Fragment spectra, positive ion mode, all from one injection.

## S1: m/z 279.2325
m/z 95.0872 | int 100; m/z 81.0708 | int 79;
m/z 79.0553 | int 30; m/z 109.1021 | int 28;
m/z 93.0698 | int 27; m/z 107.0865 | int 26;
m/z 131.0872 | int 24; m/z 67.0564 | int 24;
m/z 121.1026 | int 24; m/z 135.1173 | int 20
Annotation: Ion formula C18H31O2+; adduct and structure open. Confidence 1.00. Elutes at 6.5 min.
Peaks:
- 79.0553 C6H7+
- 81.0708 C6H9+ (loss of C12H22O2)
- 93.0698 C7H9+ (loss of C11H22O2)
- 95.0872 C7H11+ (loss of C11H20O2)
- 107.0865 C8H11+ (loss of C10H20O2)
- 109.1021 C8H13+ (loss of C10H18O2)
- 121.1026 C9H13+ (loss of C9H18O2)
- 131.0872 C10H11+ (loss of C8H20O2)
- 135.1173 C10H15+ (loss of C8H16O2)

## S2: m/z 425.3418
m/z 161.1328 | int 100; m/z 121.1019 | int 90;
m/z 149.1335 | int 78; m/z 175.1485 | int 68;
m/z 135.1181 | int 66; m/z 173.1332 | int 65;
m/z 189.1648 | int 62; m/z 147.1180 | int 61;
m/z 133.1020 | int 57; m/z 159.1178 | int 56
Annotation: Ion formula C29H45O2+; adduct and structure open. Confidence 1.00. Elutes at 6.6 min.
Peaks:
- 121.1019 C9H13+
- 133.1020 C10H13+
- 135.1181 C10H15+
- 147.1180 C11H15+
- 149.1335 C11H17+
- 159.1178 C12H15+
- 161.1328 C12H17+
- 173.1332 C13H17+
- 175.1485 C13H19+
- 189.1648 C14H21+

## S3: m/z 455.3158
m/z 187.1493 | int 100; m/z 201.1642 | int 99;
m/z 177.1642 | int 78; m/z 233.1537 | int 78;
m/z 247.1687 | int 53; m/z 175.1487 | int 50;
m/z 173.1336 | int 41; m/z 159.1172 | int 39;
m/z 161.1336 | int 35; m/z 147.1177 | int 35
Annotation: Level 3: related to the [M+H]+ ion of Platanic acid, CC(=O)C1CCC2(C(=O)O)CCC3(C)C(CCC4C5(C)CCC(O)C(C)(C)C5CCC43C)C12, with -H4 (-4.0313 Da). Ion C29H43O4+, neutral C29H42O4. The link is tentative. Elutes at 6.6 min.
Peaks:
- 147.1177 C11H15+
- 159.1172 C12H15+
- 161.1336 C12H17+
- 173.1336 C13H17+
- 175.1487 C13H19+
- 177.1642 C13H21+
- 187.1493 C14H19+
- 201.1642 C15H21+
- 233.1537 C15H21O2+

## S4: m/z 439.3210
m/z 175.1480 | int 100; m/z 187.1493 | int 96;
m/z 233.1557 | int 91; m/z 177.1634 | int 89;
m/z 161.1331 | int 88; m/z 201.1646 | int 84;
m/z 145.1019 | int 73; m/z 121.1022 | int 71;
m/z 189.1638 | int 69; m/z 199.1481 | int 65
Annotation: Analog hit: 3-Hydroxy-11-ursen-28,13-olide | CC1CCC23CCC4(C)C5(C)CCC6C(C)(C)C(O)CCC6(C)C5C=CC4(OC2=O)C3C1C | [M+H-H2O]+ | delta +1.9793 | +O -CH2. That gives C29H43O3+. The formula is firmer than the structure. Elutes at 6.6 min.
Peaks:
- 121.1022 C9H13+
- 145.1019 C11H13+
- 161.1331 C12H17+
- 175.1480 C13H19+
- 187.1493 C14H19+
- 189.1638 C14H21+
- 199.1481 C15H19+
- 201.1646 C15H21+

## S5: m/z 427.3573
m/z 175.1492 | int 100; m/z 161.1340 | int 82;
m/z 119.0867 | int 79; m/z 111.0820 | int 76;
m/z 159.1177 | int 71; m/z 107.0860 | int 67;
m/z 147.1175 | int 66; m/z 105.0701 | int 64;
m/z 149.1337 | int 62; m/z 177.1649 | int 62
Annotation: Ion formula C29H47O2+; adduct and structure open. Confidence 1.00. Elutes at 6.7 min.
Peaks:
- 105.0701 C8H9+
- 107.0860 C8H11+
- 111.0820 C7H11O+
- 119.0867 C9H11+
- 147.1175 C11H15+
- 149.1337 C11H17+
- 159.1177 C12H15+
- 161.1340 C12H17+
- 175.1492 C13H19+
- 177.1649 C13H21+

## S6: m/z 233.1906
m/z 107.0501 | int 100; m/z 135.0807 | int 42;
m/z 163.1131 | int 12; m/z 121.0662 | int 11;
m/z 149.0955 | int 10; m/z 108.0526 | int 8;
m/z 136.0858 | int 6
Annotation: Ion formula C16H25O+; adduct and structure open. Confidence 1.00. Elutes at 6.7 min.
Peaks:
- 107.0501 C7H7O+ (loss of C9H18)
- 121.0662 C8H9O+ (loss of C8H16)
- 135.0807 C9H11O+ (loss of C7H14)
- 163.1131 C11H15O+ (loss of C5H10)

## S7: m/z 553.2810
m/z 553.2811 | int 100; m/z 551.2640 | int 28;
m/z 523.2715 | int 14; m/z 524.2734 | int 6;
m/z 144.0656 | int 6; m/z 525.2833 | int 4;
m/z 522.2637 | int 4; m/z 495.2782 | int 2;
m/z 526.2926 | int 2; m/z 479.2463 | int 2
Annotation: Unassigned. Elutes at 6.8 min.

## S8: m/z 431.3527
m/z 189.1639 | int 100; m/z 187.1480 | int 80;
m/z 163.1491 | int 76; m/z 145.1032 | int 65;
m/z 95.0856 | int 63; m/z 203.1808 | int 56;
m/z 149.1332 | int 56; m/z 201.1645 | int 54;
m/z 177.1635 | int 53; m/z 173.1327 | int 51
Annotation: Ion formula C28H47O3+; adduct and structure open. Confidence 0.99. Elutes at 6.9 min.
Peaks:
- 95.0856 C7H11+
- 145.1032 C11H13+
- 149.1332 C11H17+
- 163.1491 C12H19+
- 173.1327 C13H17+
- 177.1635 C13H21+
- 187.1480 C14H19+
- 189.1639 C14H21+
- 201.1645 C15H21+
- 203.1808 C15H23+

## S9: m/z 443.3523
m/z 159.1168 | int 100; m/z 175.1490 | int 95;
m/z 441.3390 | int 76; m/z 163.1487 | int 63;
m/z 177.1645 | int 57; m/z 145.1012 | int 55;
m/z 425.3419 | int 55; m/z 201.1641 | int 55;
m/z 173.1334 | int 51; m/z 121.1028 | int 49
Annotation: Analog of Betulonic acid (C=C(C)C1CCC2(C(=O)O)CCC3(C)C(CCC4C5(C)CCC(=O)C(C)(C)C5CCC43C)C12); mass difference -12.0000, -C. Formula C29H46O3, [M+H]+. The formula is firmer than the structure. Elutes at 6.9 min.
Peaks:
- 121.1028 C9H13+
- 145.1012 C11H13+
- 159.1168 C12H15+
- 163.1487 C12H19+
- 173.1334 C13H17+
- 175.1490 C13H19+
- 177.1645 C13H21+
- 201.1641 C15H21+
- 425.3419 C29H45O2+ (loss of H2O)

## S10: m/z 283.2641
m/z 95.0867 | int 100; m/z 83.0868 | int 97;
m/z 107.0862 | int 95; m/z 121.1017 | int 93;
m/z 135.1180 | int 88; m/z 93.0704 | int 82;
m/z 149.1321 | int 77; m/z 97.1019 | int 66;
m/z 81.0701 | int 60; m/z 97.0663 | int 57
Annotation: Likely formula C18H34O2 ([M+H]+, ion C18H35O2+). Confidence 0.85. Elutes at 7.0 min.
Peaks:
- 81.0701 C6H9+
- 83.0868 C6H11+
- 93.0704 C7H9+ (loss of C11H26O2)
- 95.0867 C7H11+ (loss of C11H24O2)
- 97.0663 C6H9O+ (loss of C12H26O)
- 97.1019 C7H13+ (loss of C11H22O2)
- 107.0862 C8H11+ (loss of C10H24O2)
- 121.1017 C9H13+ (loss of C9H22O2)
- 135.1180 C10H15+ (loss of C8H20O2)
- 149.1321 C11H17+ (loss of C7H18O2)

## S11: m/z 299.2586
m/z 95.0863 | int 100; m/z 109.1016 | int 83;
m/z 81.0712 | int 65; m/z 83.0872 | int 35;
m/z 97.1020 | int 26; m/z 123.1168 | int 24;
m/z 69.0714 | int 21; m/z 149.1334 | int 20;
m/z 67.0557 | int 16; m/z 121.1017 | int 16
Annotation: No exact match. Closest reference: FA 18:1 ([M+H]+ 283.2632), shifted by +15.9949 (+O). That gives C18H34O3 ([M+H]+). Treat the relationship as a lead only. Elutes at 7.1 min.
Peaks:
- 67.0557 C5H7+
- 69.0714 C5H9+
- 81.0712 C6H9+
- 83.0872 C6H11+
- 95.0863 C7H11+
- 97.1020 C7H13+
- 109.1016 C8H13+ (loss of C10H22O3)
- 121.1017 C9H13+ (loss of C9H22O3)
- 123.1168 C9H15+ (loss of C9H20O3)
- 149.1334 C11H17+ (loss of C7H18O3)

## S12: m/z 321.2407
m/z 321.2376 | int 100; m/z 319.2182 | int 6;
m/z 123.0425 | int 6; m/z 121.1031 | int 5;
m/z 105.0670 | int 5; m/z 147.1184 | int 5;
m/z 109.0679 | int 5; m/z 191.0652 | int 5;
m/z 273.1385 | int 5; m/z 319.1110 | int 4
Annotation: No annotation. Elutes at 7.2 min.

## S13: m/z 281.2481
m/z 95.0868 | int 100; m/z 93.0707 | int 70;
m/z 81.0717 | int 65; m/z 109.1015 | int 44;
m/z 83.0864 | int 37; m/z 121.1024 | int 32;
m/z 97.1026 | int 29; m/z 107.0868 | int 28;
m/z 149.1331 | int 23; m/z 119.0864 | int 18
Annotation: Ion formula C18H33O2+; adduct and structure open. Class: Fatty Acyls. Confidence 1.00. Elutes at 7.2 min.
Peaks:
- 83.0864 C6H11+ (loss of C12H22O2)
- 93.0707 C7H9+ (loss of C11H24O2)
- 95.0868 C7H11+ (loss of C11H22O2)
- 97.1026 C7H13+ (loss of C11H20O2)
- 107.0868 C8H11+ (loss of C10H22O2)
- 109.1015 C8H13+ (loss of C10H20O2)
- 119.0864 C9H11+ (loss of C9H22O2)
- 121.1024 C9H13+ (loss of C9H20O2)
- 149.1331 C11H17+ (loss of C7H16O2)

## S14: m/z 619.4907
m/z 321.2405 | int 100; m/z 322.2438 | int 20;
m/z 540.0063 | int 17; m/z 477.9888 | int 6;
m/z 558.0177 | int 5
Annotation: Ion formula C36H68NaO6+; adduct and structure open. Confidence 0.90. Elutes at 7.3 min.
Peaks:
- 321.2405 C18H34NaO3+

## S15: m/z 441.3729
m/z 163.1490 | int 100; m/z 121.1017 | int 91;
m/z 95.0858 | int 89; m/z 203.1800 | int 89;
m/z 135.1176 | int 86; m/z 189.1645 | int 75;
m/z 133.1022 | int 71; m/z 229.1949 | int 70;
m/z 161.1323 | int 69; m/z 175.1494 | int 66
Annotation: Ion formula C30H49O2+; adduct and structure open. Class: Prenol lipids. Confidence 1.00. Elutes at 7.3 min.
Peaks:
- 95.0858 C7H11+
- 121.1017 C9H13+
- 133.1022 C10H13+
- 135.1176 C10H15+
- 161.1323 C12H17+
- 163.1490 C12H19+
- 175.1494 C13H19+
- 189.1645 C14H21+
- 203.1800 C15H23+
- 229.1949 C17H25+

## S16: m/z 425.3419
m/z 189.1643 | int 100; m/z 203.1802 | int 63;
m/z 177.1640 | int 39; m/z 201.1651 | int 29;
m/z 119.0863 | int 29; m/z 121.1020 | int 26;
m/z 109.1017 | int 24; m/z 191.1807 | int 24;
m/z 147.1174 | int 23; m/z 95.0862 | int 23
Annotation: Ion formula C29H45O2+; adduct and structure open. Class: Prenol lipids. Confidence 1.00. Elutes at 7.4 min.
Peaks:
- 95.0862 C7H11+
- 109.1017 C8H13+
- 119.0863 C9H11+
- 121.1020 C9H13+
- 147.1174 C11H15+
- 177.1640 C13H21+
- 189.1643 C14H21+
- 191.1807 C14H23+
- 201.1651 C15H21+
- 203.1802 C15H23+

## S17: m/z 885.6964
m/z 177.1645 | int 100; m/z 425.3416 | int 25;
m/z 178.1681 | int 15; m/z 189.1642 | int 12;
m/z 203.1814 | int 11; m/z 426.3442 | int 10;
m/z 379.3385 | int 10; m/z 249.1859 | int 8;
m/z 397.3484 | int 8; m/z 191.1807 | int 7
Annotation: Ion formula C58H93O6+; adduct and structure open. Confidence 0.93. Elutes at 7.4 min.
Peaks:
- 177.1645 C13H21+
- 189.1642 C14H21+
- 191.1807 C14H23+
- 203.1814 C15H23+
- 249.1859 C16H25O2+
- 379.3385 C28H43+
- 397.3484 C28H45O+
- 425.3416 C29H45O2+

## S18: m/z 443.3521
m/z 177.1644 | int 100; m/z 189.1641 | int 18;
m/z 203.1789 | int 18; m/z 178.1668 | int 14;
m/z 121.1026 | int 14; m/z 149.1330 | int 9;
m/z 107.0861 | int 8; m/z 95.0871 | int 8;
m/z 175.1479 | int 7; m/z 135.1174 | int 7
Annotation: Likely formula C29H46O3 ([M+H]+, ion C29H47O3+). Confidence 0.86. Elutes at 7.4 min.
Peaks:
- 95.0871 C7H11+
- 107.0861 C8H11+
- 121.1026 C9H13+
- 135.1174 C10H15+
- 149.1330 C11H17+
- 175.1479 C13H19+
- 177.1644 C13H21+
- 189.1641 C14H21+

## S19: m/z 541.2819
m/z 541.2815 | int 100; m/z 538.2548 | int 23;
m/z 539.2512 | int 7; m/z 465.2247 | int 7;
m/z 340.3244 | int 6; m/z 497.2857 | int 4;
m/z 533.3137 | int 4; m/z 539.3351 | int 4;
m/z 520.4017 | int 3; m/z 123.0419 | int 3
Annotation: No annotation. Elutes at 7.5 min.

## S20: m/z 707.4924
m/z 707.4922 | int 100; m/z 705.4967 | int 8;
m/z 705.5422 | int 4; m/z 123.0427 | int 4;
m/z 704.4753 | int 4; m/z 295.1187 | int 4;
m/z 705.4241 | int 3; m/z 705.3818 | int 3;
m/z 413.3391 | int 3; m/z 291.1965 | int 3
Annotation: Not annotated. Elutes at 7.5 min.

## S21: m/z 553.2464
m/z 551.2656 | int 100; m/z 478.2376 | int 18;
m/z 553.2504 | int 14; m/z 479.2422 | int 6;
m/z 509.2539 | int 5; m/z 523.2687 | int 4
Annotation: Not annotated. Elutes at 7.7 min.

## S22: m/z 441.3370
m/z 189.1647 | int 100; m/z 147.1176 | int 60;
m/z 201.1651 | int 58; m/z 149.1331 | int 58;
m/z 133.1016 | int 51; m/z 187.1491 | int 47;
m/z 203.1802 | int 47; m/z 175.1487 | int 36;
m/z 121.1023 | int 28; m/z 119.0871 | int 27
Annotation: Level 3: related to the [M+H-H2O]+ ion of arjunic acid, CC1(C)CCC2(C(=O)O)CCC3(C)C(=CCC4C5(C)CC(O)C(O)C(C)(C)C5CCC43C)C2C1O, with -CH2O (-30.0106 Da). Ion formula C29H45O3+. The link is tentative. Elutes at 7.8 min.
Peaks:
- 119.0871 C9H11+
- 121.1023 C9H13+
- 133.1016 C10H13+
- 147.1176 C11H15+
- 149.1331 C11H17+
- 175.1487 C13H19+
- 187.1491 C14H19+
- 189.1647 C14H21+
- 201.1651 C15H21+
- 203.1802 C15H23+

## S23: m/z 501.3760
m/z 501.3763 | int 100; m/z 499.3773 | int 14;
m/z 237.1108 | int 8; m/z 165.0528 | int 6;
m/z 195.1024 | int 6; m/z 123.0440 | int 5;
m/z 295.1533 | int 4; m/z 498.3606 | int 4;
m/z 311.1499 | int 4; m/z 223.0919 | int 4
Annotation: No annotation. Elutes at 7.9 min.

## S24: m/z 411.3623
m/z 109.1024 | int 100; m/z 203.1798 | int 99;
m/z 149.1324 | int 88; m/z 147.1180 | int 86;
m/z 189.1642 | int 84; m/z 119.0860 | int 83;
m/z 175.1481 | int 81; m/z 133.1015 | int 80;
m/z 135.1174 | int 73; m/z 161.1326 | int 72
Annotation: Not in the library, but it fragments like Soyaspongenol C (CC1(C)C=CC2(C)CCC3(C)C(=CCC4C5(C)CCC(O)C(C)(CO)C5CCC43C)C2C1) offset by -30.0106 = -CH2O. Formula C29H46O, [M+H]+. Treat the relationship as a lead only. Elutes at 8.1 min.
Peaks:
- 109.1024 C8H13+
- 119.0860 C9H11+
- 133.1015 C10H13+
- 135.1174 C10H15+
- 147.1180 C11H15+
- 149.1324 C11H17+
- 161.1326 C12H17+
- 175.1481 C13H19+
- 189.1642 C14H21+
- 203.1798 C15H23+

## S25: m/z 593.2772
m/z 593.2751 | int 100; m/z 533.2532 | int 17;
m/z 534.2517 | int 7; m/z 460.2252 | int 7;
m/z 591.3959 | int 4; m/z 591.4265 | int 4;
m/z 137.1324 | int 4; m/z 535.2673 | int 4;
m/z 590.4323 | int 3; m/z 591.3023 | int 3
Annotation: No annotation. Elutes at 8.2 min.

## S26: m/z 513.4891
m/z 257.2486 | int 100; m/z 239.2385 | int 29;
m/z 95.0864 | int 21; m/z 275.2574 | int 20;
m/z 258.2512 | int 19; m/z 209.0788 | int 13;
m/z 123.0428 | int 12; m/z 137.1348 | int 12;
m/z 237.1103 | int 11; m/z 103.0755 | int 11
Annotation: Ion formula C32H65O4+; adduct and structure open. Confidence 1.00. Elutes at 8.3 min.
Peaks:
- 95.0864 C7H11+
- 103.0755 C5H11O2+
- 239.2385 C16H31O+
- 257.2486 C16H33O2+

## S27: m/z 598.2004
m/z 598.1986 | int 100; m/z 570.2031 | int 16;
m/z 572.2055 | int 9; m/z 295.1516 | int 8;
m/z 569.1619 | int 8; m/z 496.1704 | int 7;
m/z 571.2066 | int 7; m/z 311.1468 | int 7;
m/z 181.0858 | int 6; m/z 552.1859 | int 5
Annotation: No annotation. Elutes at 8.7 min.

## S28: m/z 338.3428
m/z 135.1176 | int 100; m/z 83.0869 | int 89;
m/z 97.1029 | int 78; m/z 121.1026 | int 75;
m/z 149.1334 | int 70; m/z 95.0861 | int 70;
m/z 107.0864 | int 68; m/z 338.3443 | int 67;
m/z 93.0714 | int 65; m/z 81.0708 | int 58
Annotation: Ion formula C22H44NO+; adduct and structure open. Confidence 1.00. Elutes at 9.1 min.
Peaks:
- 81.0708 C6H9+
- 83.0869 C6H11+
- 93.0714 C7H9+
- 95.0861 C7H11+
- 97.1029 C7H13+
- 107.0864 C8H11+
- 121.1026 C9H13+
- 135.1176 C10H15+
- 149.1334 C11H17+ (loss of C11H27NO)
- 338.3443 precursor

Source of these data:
Organism listed for the study: Rhinoceros
Instrument: maXis
Preparation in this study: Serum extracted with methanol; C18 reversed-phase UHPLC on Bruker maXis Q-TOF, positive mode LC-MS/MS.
Sample: extract: methanol; material: serum
Data set: SD Zoo - Rhino serum - 2020
